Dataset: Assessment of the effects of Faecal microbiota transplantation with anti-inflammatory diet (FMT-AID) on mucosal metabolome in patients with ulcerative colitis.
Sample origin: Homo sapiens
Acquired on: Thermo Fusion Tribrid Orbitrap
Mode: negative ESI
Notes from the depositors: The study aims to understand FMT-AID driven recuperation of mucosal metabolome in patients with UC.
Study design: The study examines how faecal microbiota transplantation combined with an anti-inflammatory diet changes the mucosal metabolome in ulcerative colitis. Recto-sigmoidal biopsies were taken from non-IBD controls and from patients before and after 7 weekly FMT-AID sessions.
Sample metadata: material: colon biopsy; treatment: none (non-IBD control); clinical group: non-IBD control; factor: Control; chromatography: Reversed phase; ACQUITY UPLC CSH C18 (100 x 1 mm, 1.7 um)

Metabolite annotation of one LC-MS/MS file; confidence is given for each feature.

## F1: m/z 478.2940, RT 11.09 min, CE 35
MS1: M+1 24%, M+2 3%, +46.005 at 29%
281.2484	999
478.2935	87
Lipid: LPE 18:1 (C23H46NO7P, [M-H]-).
Peaks: 281.2484 = C18H33O2-; 478.2935 = C23H45NO7P- (precursor)

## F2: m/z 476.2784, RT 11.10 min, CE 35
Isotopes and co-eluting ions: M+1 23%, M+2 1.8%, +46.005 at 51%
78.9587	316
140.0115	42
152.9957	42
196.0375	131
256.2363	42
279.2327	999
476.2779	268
Lipid: LPE 18:2 (C23H44NO7P, [M-H]-).
Peaks: 78.9587 = O3P-; 140.0115 = C2H7NO4P-; 152.9957 = C3H6O5P-; 196.0375 = C5H11NO5P-; 279.2327 = C18H31O2-; 476.2779 = C23H43NO7P- (precursor)

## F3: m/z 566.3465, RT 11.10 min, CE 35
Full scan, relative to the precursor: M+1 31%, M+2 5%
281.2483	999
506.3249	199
Level 3: LPC 18:1 | C26H52NO7P | [M+HCOO]-.
Peaks: 281.2483 = C18H33O2-; 506.3249 = C25H49NO7P- (loss of C2H4O2)

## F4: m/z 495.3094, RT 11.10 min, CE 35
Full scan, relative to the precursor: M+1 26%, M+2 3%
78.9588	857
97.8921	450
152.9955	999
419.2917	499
Composition C24H48O8P-; not identified further.
Peaks: 78.9588 = O3P-; 152.9955 = C3H6O5P-; 419.2917 = C22H44O5P- (loss of C2H4O3)

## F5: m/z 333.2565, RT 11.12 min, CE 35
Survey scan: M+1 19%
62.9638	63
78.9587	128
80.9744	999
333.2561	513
Ion C18H38O3P-, likely [M-H]- of C18H39O3P; structure open.
Chance of each structure for C18H39O3P [M-H]-: 29% CCCCCCCCCCCCCCCCCCO[PH](=O)O; 3% octadecan-3-yl dihydrogen phosphite, CCCCCCCCCCCCCCCC(CC)OP(O)O; 3% CC(C)CCCCCCCCCCCCCCCOP(O)O (in silico); 65% not listed
Peaks: 78.9587 = O3P-; 80.9744 = H2O3P-; 333.2561 = C18H38O3P- (precursor)

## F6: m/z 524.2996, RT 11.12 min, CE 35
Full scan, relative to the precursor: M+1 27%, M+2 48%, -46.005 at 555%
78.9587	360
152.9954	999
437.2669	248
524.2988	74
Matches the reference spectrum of LPS 18:0: C24H48NO9P, ion [M-H]-. Belongs to lysophosphatidylserine.
Peaks: 78.9587 = O3P-; 152.9954 = C3H6O5P-; 437.2669 = C21H42O7P- (loss of C3H5NO2); 524.2988 = C24H47NO9P- (precursor)

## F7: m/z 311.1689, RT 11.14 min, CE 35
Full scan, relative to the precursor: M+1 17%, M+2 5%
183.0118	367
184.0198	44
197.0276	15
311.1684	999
Ion C17H27O3S-, likely [M-H]- of C17H28O3S; structure open.
Chance of each structure for C17H28O3S [M-H]-: 13% 4-undecan-3-ylbenzenesulfonic acid, CCCCCCCCC(CC)c1ccc(S(=O)(=O)O)cc1; 11% 4-undecan-6-ylbenzenesulfonic acid, CCCCCC(CCCCC)c1ccc(S(=O)(=O)O)cc1; 7% C11-LAS, CCCCCCC(CCCC)c1ccc(S(=O)(=O)O)cc1; 7% 4-undecan-2-ylbenzenesulfonic acid, CCCCCCCCCC(C)c1ccc(S(=O)(=O)O)cc1; 62% not listed
Peaks: 183.0118 = C8H7O3S-; 184.0198 = C8H8O3S-•; 197.0276 = C9H9O3S-; 311.1684 = C17H27O3S- (precursor)

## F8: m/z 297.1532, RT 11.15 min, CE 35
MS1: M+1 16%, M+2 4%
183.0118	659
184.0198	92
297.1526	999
Ion C16H25O3S-, likely [M-H]- of C16H26O3S; structure open. Class: Benzene and substituted derivatives.
Chance of each structure for C16H26O3S [M-H]-: 19% 4-decan-3-ylbenzenesulfonic acid, CCCCCCCC(CC)c1ccc(S(=O)(=O)O)cc1; 7% 4-decan-2-ylbenzenesulfonic acid, CCCCCCCCC(C)c1ccc(S(=O)(=O)O)cc1; 5% 4-decylbenzenesulfonic acid, CCCCCCCCCCc1ccc(S(=O)(=O)O)cc1; 4% 4-decan-5-ylbenzenesulfonic acid, CCCCCC(CCCC)c1ccc(S(=O)(=O)O)cc1; 4% C10-LAS, CCCCCCC(CCC)c1ccc(S(=O)(=O)O)cc1; 61% not listed
Peaks: 183.0118 = C8H7O3S-; 184.0198 = C8H8O3S-•; 297.1526 = C16H25O3S- (precursor)

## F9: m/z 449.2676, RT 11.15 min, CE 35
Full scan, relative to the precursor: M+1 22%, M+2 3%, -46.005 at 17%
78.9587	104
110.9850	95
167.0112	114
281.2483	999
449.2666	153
Composition C22H42O7P-; not identified further. Class: Glycerophospholipids.
Peaks: 78.9587 = O3P-; 110.9850 = CH4O4P-; 167.0112 = C4H8O5P-; 281.2483 = C18H33O2-; 449.2666 = C22H42O7P- (precursor)

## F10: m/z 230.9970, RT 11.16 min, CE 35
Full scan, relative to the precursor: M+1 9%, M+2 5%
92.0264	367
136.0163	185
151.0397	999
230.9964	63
Ion C8H7O6S-, likely [M-H]- of C8H8O6S; structure open.
Chance of each structure for C8H8O6S [M-H]-: 49% methyl-4-hydroxybenzoate O-sulfate, COC(=O)c1ccc(OS(=O)(=O)O)cc1; 4% Vanillin-4-sulfate, COc1cc(C=O)ccc1OS(=O)(=O)O; 3% COC(=O)c1cccc(OS(=O)(=O)O)c1 (in silico); 44% not listed
Peaks: 92.0264 = C6H4O-•; 136.0163 = C7H4O3-•; 151.0397 = C8H7O3- (loss of SO3); 230.9964 = C8H7O6S- (precursor)

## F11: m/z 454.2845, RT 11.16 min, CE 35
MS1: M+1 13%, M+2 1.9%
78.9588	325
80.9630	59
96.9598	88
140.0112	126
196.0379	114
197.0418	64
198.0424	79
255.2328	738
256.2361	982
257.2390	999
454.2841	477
Unknown.

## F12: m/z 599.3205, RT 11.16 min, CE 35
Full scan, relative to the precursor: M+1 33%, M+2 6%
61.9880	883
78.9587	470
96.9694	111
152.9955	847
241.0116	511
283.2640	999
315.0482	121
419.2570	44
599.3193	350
lysophosphatidylinositol; LPI 18:0; C27H53O12P; [M-H]-.
Peaks: 78.9587 = O3P-; 96.9694 = H2O4P-; 152.9955 = C3H6O5P-; 241.0116 = C6H10O8P-; 283.2640 = C18H35O2-; 315.0482 = C9H16O10P-; 419.2570 = C21H40O6P-; 599.3193 = C27H52O12P- (precursor)

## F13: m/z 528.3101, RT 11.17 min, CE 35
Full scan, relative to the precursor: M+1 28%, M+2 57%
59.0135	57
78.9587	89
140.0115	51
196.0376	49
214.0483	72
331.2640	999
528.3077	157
LPE 22:4, C27H48NO7P, [M-H]-; lysophosphatidylethanolamine by its class-specific fragments.
Peaks: 59.0135 = C2H3O2-; 78.9587 = O3P-; 140.0115 = C2H7NO4P-; 196.0376 = C5H11NO5P-; 214.0483 = C5H13NO6P-; 331.2640 = C22H35O2-; 528.3077 = C27H47NO7P- (precursor)

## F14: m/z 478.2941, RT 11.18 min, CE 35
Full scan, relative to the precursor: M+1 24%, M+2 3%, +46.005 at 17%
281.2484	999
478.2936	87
Lipid: LPE 18:1 (C23H46NO7P, [M-H]-).
Peaks: 281.2484 = C18H33O2-; 478.2936 = C23H45NO7P- (precursor)

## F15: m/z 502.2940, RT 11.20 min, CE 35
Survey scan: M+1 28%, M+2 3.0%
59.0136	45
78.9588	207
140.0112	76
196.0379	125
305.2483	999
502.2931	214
Level 3: LPE 20:3 | C25H46NO7P | [M-H]-.
Peaks: 59.0136 = C2H3O2-; 78.9588 = O3P-; 140.0112 = C2H7NO4P-; 196.0379 = C5H11NO5P-; 305.2483 = C20H33O2-; 502.2931 = C25H45NO7P- (precursor)

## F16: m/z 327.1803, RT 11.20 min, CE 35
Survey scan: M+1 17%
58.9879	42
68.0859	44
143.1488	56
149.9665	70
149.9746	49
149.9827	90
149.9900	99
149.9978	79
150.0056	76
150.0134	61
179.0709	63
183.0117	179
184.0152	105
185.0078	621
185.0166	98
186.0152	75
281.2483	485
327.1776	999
Unassigned.

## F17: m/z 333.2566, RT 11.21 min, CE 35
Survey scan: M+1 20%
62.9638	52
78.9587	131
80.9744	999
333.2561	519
Ion C18H38O3P-, likely [M-H]- of C18H39O3P; structure open.
Chance of each structure for C18H39O3P [M-H]-: 29% CCCCCCCCCCCCCCCCCCO[PH](=O)O; 3% octadecan-3-yl dihydrogen phosphite, CCCCCCCCCCCCCCCC(CC)OP(O)O; 3% CC(C)CCCCCCCCCCCCCCCOP(O)O (in silico); 65% not listed
Peaks: 78.9587 = O3P-; 80.9744 = H2O3P-; 333.2561 = C18H38O3P- (precursor)

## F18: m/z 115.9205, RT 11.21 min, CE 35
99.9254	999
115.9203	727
Unknown.

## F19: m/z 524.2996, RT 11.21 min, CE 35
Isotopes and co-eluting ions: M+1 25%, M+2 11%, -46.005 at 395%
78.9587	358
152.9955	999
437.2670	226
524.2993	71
LPS 18:0, C24H48NO9P, [M-H]- (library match).
Peaks: 78.9587 = O3P-; 152.9955 = C3H6O5P-; 437.2670 = C21H42O7P- (loss of C3H5NO2); 524.2993 = C24H47NO9P- (precursor)

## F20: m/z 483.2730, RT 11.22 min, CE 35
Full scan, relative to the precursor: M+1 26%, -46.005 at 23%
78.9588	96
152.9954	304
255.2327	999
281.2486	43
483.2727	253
[M-H]- of LPG 16:0, C22H45O9P (rule-based lipid annotation).
Peaks: 78.9588 = O3P-; 152.9954 = C3H6O5P-; 255.2327 = C16H31O2-; 483.2727 = C22H44O9P- (precursor)

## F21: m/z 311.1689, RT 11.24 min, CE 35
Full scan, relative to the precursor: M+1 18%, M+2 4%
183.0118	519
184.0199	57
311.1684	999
Ion C17H27O3S-, likely [M-H]- of C17H28O3S; structure open. Class: Benzene and substituted derivatives.
Chance of each structure for C17H28O3S [M-H]-: 13% 4-undecan-3-ylbenzenesulfonic acid, CCCCCCCCC(CC)c1ccc(S(=O)(=O)O)cc1; 11% 4-undecan-6-ylbenzenesulfonic acid, CCCCCC(CCCCC)c1ccc(S(=O)(=O)O)cc1; 7% C11-LAS, CCCCCCC(CCCC)c1ccc(S(=O)(=O)O)cc1; 7% 4-undecan-2-ylbenzenesulfonic acid, CCCCCCCCCC(C)c1ccc(S(=O)(=O)O)cc1; 62% not listed
Peaks: 183.0118 = C8H7O3S-; 184.0199 = C8H8O3S-•; 311.1684 = C17H27O3S- (precursor)

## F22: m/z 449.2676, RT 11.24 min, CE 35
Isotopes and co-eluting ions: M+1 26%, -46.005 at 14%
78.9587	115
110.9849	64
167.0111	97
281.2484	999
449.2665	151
Composition C22H42O7P-; not identified further. Class: Glycerophospholipids.
Peaks: 78.9587 = O3P-; 110.9849 = CH4O4P-; 167.0111 = C4H8O5P-; 281.2484 = C18H33O2-; 449.2665 = C22H42O7P- (precursor)
